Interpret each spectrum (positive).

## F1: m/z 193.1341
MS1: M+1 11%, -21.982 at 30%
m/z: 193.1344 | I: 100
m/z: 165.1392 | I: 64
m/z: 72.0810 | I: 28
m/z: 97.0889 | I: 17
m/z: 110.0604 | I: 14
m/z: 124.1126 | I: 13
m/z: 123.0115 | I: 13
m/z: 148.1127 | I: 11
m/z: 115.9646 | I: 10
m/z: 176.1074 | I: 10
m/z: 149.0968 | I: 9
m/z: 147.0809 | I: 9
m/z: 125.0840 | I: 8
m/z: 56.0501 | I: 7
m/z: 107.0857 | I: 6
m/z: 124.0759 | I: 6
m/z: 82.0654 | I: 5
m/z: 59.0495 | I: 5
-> The ion is C11H17N2O+. (p = 0.94). Observed at 25.5 min. Energy setting: 40.
Peak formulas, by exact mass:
- 193.1344 precursor
- 176.1074 C11H14NO+
- 165.1392 C10H17N2+
- 149.0968 C10H13O+
- 148.1127 C10H14N+
- 147.0809 C10H11O+
- 124.1126 C8H14N+
- 124.0759 C7H10NO+
- 110.0604 C6H8NO+
- 107.0857 C8H11+
- 82.0654 C5H8N+
- 72.0810 C4H10N+
- 59.0495 C3H7O+
- 56.0501 C3H6N+

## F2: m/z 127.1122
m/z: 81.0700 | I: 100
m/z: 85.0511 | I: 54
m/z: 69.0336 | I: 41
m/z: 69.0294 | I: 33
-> The ion is C8H15O+. (p = 0.96). Observed at 25.5 min. Energy setting: 40.
Peak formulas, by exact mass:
- 81.0700 C6H9+
- 69.0336 C4H5O+

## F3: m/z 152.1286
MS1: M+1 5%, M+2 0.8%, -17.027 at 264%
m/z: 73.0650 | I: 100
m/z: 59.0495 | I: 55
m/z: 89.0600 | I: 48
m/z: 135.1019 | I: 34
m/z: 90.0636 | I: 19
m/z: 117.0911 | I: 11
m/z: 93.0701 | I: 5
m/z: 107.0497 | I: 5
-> Ion C6H18NO3+, likely [M+NH4]+ of C6H14O3; structure open. (p = 0.96). Observed at 25.5 min. Energy setting: 40.
Chance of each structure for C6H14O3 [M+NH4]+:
- 2-(2-Ethoxyethoxy)ethanol, CCOCCOCCO, p=60%
- none of these, p=40%
Peak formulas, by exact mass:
- 135.1019 C6H15O3+
- 117.0911 C6H13O2+
- 89.0600 C4H9O2+
- 73.0650 C4H9O+
- 59.0495 C3H7O+

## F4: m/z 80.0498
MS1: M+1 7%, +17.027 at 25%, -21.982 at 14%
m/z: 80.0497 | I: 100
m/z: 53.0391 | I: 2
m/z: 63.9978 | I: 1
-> The ion is C5H6N+. (p = 0.99). Observed at 25.5 min. Energy setting: 40.
Peak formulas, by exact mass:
- 80.0497 precursor
- 53.0391 C4H5+

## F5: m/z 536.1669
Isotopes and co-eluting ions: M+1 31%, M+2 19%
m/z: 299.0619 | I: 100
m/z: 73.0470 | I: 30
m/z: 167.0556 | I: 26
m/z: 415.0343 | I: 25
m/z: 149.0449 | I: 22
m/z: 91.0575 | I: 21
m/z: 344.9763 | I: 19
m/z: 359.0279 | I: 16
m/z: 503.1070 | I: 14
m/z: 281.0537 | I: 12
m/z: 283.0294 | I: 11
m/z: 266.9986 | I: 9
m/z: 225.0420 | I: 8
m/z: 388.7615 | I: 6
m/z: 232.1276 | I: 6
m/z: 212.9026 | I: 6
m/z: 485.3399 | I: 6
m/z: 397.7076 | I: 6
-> Unassigned. Observed at 25.5 min. Energy setting: 40.

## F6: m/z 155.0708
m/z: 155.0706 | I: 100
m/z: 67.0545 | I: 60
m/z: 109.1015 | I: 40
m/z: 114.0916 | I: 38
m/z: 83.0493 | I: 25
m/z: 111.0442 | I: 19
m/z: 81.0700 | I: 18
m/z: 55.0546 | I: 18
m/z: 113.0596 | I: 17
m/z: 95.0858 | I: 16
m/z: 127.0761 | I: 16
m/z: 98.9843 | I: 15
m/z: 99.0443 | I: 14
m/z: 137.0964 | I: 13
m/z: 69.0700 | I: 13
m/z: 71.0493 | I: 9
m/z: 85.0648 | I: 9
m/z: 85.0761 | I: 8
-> The ion is C8H11O3+. Possibly formed in the source. (p = 0.99). Observed at 25.5 min. Energy setting: 40.
Peak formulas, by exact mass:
- 155.0706 precursor
- 127.0761 C7H11O2+
- 113.0596 C6H9O2+
- 111.0442 C6H7O2+
- 99.0443 C5H7O2+
- 85.0648 C5H9O+
- 83.0493 C5H7O+
- 81.0700 C6H9+
- 71.0493 C4H7O+
- 69.0700 C5H9+
- 67.0545 C5H7+
- 55.0546 C4H7+

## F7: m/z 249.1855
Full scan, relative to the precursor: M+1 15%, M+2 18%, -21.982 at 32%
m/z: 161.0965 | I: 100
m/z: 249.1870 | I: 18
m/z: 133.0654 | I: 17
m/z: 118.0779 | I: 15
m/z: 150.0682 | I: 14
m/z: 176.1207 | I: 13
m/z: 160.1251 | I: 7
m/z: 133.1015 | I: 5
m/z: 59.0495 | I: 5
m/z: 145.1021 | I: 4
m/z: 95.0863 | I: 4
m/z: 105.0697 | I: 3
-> The ion is C16H25O2+. (p = 0.98). Observed at 25.5 min. Energy setting: 40.
Peak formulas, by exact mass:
- 249.1870 precursor
- 176.1207 C12H16O+•
- 161.0965 C11H13O+
- 150.0682 C9H10O2+•
- 145.1021 C11H13+
- 133.1015 C10H13+
- 133.0654 C9H9O+
- 118.0779 C9H10+•
- 59.0495 C3H7O+

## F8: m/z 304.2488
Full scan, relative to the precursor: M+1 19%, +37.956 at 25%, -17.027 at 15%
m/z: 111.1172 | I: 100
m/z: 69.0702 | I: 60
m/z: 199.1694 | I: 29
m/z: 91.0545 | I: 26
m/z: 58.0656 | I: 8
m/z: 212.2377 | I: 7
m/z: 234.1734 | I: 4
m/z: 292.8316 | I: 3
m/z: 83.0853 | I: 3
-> The ion is C16H34NO4+. (p = 1.00). Observed at 25.4 min. Energy setting: 40.
Peak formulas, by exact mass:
- 212.2377 C14H30N+
- 199.1694 C12H23O2+
- 111.1172 C8H15+
- 91.0545 C7H7+
- 69.0702 C5H9+

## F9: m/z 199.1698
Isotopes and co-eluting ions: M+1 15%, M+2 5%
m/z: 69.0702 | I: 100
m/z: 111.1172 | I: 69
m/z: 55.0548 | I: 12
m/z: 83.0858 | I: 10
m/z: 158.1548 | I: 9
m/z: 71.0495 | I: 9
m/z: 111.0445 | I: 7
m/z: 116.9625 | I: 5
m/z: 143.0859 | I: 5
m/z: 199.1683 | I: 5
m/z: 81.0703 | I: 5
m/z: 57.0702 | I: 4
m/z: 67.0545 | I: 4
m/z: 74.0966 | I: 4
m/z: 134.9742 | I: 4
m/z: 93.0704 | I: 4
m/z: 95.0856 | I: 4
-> The ion is C12H23O2+. (p = 1.00). Observed at 25.6 min. Energy setting: 40.
Peak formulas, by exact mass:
- 199.1683 precursor
- 111.1172 C8H15+
- 83.0858 C6H11+
- 81.0703 C6H9+
- 71.0495 C4H7O+
- 69.0702 C5H9+
- 67.0545 C5H7+
- 57.0702 C4H9+
- 55.0548 C4H7+

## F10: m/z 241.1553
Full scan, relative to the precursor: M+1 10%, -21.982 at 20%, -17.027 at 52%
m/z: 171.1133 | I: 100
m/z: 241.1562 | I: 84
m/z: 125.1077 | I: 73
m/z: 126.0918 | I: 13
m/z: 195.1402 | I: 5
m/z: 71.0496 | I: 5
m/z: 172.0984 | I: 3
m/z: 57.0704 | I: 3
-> The ion is C12H21N2O3+. Likely class: Carboxylic acids and derivatives. (p = 0.91). Observed at 25.6 min. Energy setting: 40.
Peak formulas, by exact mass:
- 241.1562 precursor
- 171.1133 C8H15N2O2+
- 126.0918 C7H12NO+
- 125.1077 C7H13N2+
- 71.0496 C4H7O+

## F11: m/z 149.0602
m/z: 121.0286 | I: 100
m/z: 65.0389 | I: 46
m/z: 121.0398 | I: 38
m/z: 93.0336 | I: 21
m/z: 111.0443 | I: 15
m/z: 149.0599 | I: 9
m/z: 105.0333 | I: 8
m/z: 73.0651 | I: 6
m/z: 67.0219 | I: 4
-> The ion is C9H9O2+. (p = 1.00). Observed at 25.5 min. Energy setting: 40.
Chance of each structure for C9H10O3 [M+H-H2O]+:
- Ethyl salicylate, CCOC(=O)c1ccccc1O, p=23%
- 2-Ethoxybenzoic acid, CCOc1ccccc1C(=O)O, p=3%
- none of these, p=74%
Peak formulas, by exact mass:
- 149.0599 precursor
- 121.0286 C7H5O2+
- 111.0443 C6H7O2+
- 105.0333 C7H5O+
- 93.0336 C6H5O+
- 65.0389 C5H5+

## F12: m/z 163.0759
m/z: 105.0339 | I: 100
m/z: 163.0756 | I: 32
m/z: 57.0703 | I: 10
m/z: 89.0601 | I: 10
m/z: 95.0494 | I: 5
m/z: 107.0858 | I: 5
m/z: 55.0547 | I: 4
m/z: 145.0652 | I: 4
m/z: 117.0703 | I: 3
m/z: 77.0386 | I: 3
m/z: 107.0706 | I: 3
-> The ion is C10H11O2+. (p = 1.00). Observed at 25.5 min. Energy setting: 40.
Chance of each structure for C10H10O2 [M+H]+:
- Benzoylacetone, CC(=O)CC(=O)c1ccccc1, p=48%
- Allyl benzoate, C=CCOC(=O)c1ccccc1, p=10%
- none of these, p=42%
Peak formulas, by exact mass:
- 163.0756 precursor
- 145.0652 C10H9O+
- 107.0858 C8H11+
- 105.0339 C7H5O+
- 95.0494 C6H7O+
- 55.0547 C4H7+

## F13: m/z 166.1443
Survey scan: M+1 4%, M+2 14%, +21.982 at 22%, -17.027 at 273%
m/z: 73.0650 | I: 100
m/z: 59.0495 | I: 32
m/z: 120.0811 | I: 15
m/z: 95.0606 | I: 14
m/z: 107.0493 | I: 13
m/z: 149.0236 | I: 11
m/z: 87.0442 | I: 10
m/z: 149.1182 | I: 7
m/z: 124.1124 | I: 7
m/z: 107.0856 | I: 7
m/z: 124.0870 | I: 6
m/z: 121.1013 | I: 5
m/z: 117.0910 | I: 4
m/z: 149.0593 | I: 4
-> Ion C7H20NO3+, likely [M+NH4]+ of C7H16O3; structure open. (p = 0.93). Observed at 25.5 min. Energy setting: 40.
Chance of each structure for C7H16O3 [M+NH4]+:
- 1-(1-methoxypropan-2-yloxy)propan-2-ol, COCC(C)OCC(C)O, p=14%
- 1-(2-methoxypropoxy)propan-2-ol, COC(C)COCC(C)O, p=4%
- 2-(1-methoxypropan-2-yloxy)propan-1-ol, COCC(C)OC(C)CO, p=4%
- 1-ethoxy-2-(2-methoxyethoxy)ethane, CCOCCOCCOC, p=3%
- none of these, p=75%
Peak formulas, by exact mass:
- 149.1182 C7H17O3+
- 117.0910 C6H13O2+
- 87.0442 C4H7O2+
- 73.0650 C4H9O+
- 59.0495 C3H7O+

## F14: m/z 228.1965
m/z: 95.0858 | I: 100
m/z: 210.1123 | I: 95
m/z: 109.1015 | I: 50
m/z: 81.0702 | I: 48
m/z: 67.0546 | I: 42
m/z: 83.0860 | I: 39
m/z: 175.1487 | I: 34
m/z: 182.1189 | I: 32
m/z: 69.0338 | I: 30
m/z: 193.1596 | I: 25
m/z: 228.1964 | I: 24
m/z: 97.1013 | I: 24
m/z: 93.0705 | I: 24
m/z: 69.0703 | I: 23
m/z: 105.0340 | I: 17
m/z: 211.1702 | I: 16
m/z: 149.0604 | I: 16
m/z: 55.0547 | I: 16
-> The ion is C13H26NO2+. (p = 1.00). Observed at 25.6 min. Energy setting: 40.
Chance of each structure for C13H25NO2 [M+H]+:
- 13-aminotridec-8-enoic acid, NCCCCC=CCCCCCCC(=O)O, p=12%
- none of these, p=88%
Peak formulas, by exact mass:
- 228.1964 precursor
- 211.1702 C13H23O2+
- 193.1596 C13H21O+
- 175.1487 C13H19+
- 109.1015 C8H13+
- 97.1013 C7H13+
- 95.0858 C7H11+
- 93.0705 C7H9+
- 83.0860 C6H11+
- 81.0702 C6H9+
- 69.0703 C5H9+
- 69.0338 C4H5O+
- 67.0546 C5H7+
- 55.0547 C4H7+

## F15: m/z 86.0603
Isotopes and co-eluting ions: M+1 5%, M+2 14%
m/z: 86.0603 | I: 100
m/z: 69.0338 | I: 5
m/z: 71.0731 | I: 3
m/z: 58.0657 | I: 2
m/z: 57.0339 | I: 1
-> The ion is C4H8NO+. Possibly formed in the source. (p = 1.00). Observed at 25.5 min. Energy setting: 40.
Peak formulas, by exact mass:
- 86.0603 precursor
- 69.0338 C4H5O+
- 58.0657 C3H8N+
- 57.0339 C3H5O+

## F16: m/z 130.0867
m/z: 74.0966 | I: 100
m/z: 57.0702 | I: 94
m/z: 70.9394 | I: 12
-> The ion is C6H12NO2+. (p = 0.97). Observed at 25.5 min. Energy setting: 40.
Peak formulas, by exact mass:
- 74.0966 C4H12N+
- 57.0702 C4H9+

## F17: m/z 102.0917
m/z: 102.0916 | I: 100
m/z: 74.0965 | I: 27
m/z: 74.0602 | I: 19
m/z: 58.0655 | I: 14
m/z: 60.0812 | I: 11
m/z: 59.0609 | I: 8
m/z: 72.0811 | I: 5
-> The ion is C5H12NO+. (p = 0.94). Observed at 25.5 min. Energy setting: 40.
Peak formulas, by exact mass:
- 102.0916 precursor
- 74.0965 C4H12N+
- 74.0602 C3H8NO+
- 72.0811 C4H10N+
- 60.0812 C3H10N+
- 58.0655 C3H8N+

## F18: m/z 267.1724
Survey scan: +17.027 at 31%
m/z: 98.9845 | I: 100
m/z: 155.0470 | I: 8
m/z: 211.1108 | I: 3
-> C12H27O4P, seen as [M+H]+; assigned to Tributyl phosphate, CCCCOP(=O)(OCCCC)OCCCC. (p = 0.91). Observed at 25.4 min. Energy setting: 40.
Chance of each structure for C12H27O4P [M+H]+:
- Tributyl phosphate, CCCCOP(=O)(OCCCC)OCCCC, p=91%
- none of these, p=9%
Peak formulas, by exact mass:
- 155.0470 C4H12O4P+
- 98.9845 H4O4P+

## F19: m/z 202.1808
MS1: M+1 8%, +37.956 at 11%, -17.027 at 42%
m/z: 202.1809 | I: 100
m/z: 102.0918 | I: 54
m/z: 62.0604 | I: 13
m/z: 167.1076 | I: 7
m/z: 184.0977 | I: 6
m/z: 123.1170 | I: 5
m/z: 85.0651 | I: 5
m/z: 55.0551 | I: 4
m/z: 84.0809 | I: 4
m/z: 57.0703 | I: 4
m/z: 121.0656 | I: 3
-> 4-Hydroxy-1-(2-hydroxyethyl)-2,2,6,6-tetramethylpiperidine, C11H23NO2, [M+H]+, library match (level 2). SMILES CC1(C)CC(O)CC(C)(C)N1CCO. Observed at 25.6 min. Energy setting: 40.
Peak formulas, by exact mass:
- 202.1809 precursor
- 123.1170 C9H15+
- 102.0918 C5H12NO+
- 85.0651 C5H9O+
- 84.0809 C5H10N+ tetrahydropyridinium (piperidine type)
- 62.0604 C2H8NO+
- 57.0703 C4H9+
- 55.0551 C4H7+

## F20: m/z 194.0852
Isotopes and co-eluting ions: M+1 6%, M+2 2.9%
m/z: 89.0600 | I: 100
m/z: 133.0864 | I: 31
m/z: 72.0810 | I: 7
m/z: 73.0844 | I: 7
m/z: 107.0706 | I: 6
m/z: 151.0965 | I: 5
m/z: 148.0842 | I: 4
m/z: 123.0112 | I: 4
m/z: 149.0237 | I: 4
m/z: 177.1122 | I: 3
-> The ion is C7H16NO3S+. (p = 0.90). Observed at 25.5 min. Energy setting: 40.
Peak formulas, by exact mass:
- 133.0864 C6H13O3+
- 107.0706 C4H11O3+
- 89.0600 C4H9O2+
- 72.0810 C4H10N+

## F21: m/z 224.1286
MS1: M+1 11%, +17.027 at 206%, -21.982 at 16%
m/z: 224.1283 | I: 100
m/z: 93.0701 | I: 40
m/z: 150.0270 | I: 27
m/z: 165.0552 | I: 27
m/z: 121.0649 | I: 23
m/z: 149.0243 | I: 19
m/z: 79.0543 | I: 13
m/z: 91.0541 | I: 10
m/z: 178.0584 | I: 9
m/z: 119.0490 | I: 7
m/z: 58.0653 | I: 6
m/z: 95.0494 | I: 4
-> The ion is C12H18NO3+. (p = 1.00). Observed at 25.6 min. Energy setting: 40.
Chance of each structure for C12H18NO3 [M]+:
- tyrosine betaine, C[N+](C)(C)C(Cc1ccc(O)cc1)C(=O)O, p=10%
- C[N+](C)(C)CC(OC(=O)O)c1ccccc1 (in silico), p=5%
- none of these, p=85%
Peak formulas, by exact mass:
- 224.1283 precursor
- 165.0552 C9H9O3+
- 121.0649 C8H9O+
- 119.0490 C8H7O+
- 95.0494 C6H7O+
- 93.0701 C7H9+
- 91.0541 C7H7+
- 79.0543 C6H7+
- 58.0653 C3H8N+

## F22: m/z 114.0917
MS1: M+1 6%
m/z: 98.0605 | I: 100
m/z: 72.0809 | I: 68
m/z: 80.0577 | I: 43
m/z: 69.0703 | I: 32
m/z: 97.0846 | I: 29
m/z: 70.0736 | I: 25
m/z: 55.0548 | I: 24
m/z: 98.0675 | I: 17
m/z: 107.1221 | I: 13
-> Ion C6H12NO+, likely [M+H]+ of C6H11NO; structure open. (p = 0.99). Observed at 25.5 min. Energy setting: 40.
Chance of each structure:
- Caprolactam, OC1=NCCCCC1 as [M+H]+, p=29%
- beta-Homovaline, CC(C)C(N)CC(=O)O as [M+H-H2O]+, p=7%
- none of these, p=64%
Peak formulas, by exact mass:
- 98.0605 C5H8NO+
- 72.0809 C4H10N+
- 69.0703 C5H9+
- 55.0548 C4H7+

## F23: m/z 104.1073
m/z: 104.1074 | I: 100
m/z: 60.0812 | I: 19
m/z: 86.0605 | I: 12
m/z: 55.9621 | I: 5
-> The ion is C5H14NO+. (p = 0.92). Observed at 25.5 min. Energy setting: 40.
Peak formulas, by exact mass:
- 104.1074 precursor
- 60.0812 C3H10N+

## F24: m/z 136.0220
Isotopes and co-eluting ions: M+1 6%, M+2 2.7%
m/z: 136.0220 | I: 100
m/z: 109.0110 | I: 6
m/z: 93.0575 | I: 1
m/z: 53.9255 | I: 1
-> The ion is C7H6NS+. (p = 0.92). Observed at 25.5 min. Energy setting: 40.
Peak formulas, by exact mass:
- 136.0220 precursor
- 109.0110 C6H5S+

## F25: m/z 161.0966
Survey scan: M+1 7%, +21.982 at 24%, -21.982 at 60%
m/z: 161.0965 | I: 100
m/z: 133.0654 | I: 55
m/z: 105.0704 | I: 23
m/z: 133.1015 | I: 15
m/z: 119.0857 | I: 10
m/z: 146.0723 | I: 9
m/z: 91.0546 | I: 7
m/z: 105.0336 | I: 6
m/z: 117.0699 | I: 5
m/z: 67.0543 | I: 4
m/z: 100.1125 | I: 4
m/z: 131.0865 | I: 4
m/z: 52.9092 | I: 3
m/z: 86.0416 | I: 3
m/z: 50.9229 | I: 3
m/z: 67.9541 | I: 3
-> The ion is C11H13O+. (p = 1.00). Observed at 25.5 min. Energy setting: 40.
Peak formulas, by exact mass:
- 161.0965 precursor
- 146.0723 C10H10O+•
- 133.1015 C10H13+
- 133.0654 C9H9O+
- 131.0865 C10H11+
- 119.0857 C9H11+
- 117.0699 C9H9+
- 105.0704 C8H9+
- 105.0336 C7H5O+
- 91.0546 C7H7+
- 67.0543 C5H7+

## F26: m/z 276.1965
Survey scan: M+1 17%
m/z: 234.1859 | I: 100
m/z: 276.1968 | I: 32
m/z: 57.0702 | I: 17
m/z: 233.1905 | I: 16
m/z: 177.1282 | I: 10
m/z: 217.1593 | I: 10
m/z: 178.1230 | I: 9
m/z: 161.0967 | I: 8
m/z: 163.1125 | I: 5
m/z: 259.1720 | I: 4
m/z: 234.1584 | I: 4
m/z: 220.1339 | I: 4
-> The ion is C17H26NO2+. (p = 0.93). Observed at 25.5 min. Energy setting: 40.
Chance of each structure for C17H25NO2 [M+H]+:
- CC(C)(C)c1cc(C2CC(=O)N2)cc(C(C)(C)C)c1O (in silico), p=10%
- 3-(3,5-ditert-butyl-2-hydroxyphenyl)prop-2-enamide, CC(C)(C)c1cc(C=CC(N)=O)c(O)c(C(C)(C)C)c1, p=3%
- none of these, p=87%
Peak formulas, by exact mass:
- 276.1968 precursor
- 234.1859 C15H24NO+
- 233.1905 C16H25O+
- 220.1339 C13H18NO2+
- 217.1593 C15H21O+
- 178.1230 C11H16NO+
- 177.1282 C12H17O+
- 163.1125 C11H15O+
- 161.0967 C11H13O+
- 57.0702 C4H9+

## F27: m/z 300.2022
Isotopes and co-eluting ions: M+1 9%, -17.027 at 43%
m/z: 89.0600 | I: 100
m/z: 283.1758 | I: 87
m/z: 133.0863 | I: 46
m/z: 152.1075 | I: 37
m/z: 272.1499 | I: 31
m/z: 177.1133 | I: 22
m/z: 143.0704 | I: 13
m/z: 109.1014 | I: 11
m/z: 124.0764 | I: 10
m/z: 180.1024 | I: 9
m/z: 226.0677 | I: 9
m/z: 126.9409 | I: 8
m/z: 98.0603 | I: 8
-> The ion is C12H30NO7+. Likely class: Organooxygen compounds. (p = 0.99). Observed at 25.5 min. Energy setting: 40.
Peak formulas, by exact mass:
- 283.1758 C12H27O7+
- 152.1075 C9H14NO+
- 143.0704 C7H11O3+
- 133.0863 C6H13O3+
- 109.1014 C8H13+
- 89.0600 C4H9O2+

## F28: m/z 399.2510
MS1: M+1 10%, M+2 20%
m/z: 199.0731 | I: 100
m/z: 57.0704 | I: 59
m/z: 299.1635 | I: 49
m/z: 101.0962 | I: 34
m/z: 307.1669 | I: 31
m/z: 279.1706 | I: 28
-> Tri(butoxyethyl)phosphate, CCCCOCCOP(=O)(OCCOCCCC)OCCOCCCC or a close isomer (C18H39O7P, [M+H]+). (p = 0.91). Observed at 25.5 min. Energy setting: 40.
Chance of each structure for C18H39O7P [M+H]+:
- Tri(butoxyethyl)phosphate, CCCCOCCOP(=O)(OCCOCCCC)OCCOCCCC, p=41%
- tris[2-(2-methylpropoxy)ethyl] phosphate, CC(C)COCCOP(=O)(OCCOCC(C)C)OCCOCC(C)C, p=4%
- none of these, p=55%
Peak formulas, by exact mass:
- 299.1635 C12H28O6P+
- 199.0731 C6H16O5P+
- 101.0962 C6H13O+
- 57.0704 C4H9+

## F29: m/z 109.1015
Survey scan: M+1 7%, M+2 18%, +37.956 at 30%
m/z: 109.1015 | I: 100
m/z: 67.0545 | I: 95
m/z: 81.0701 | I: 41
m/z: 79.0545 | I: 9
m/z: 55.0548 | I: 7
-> The ion is C8H13+. (p = 1.00). Observed at 25.6 min. Energy setting: 40.
Peak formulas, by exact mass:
- 109.1015 precursor
- 81.0701 C6H9+
- 79.0545 C6H7+
- 67.0545 C5H7+
- 55.0548 C4H7+

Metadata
Acquired on: Thermo Q Exactive HF-X Orbitrap
Method: positive ion data-dependent MS/MS
Run type: pooled QC
This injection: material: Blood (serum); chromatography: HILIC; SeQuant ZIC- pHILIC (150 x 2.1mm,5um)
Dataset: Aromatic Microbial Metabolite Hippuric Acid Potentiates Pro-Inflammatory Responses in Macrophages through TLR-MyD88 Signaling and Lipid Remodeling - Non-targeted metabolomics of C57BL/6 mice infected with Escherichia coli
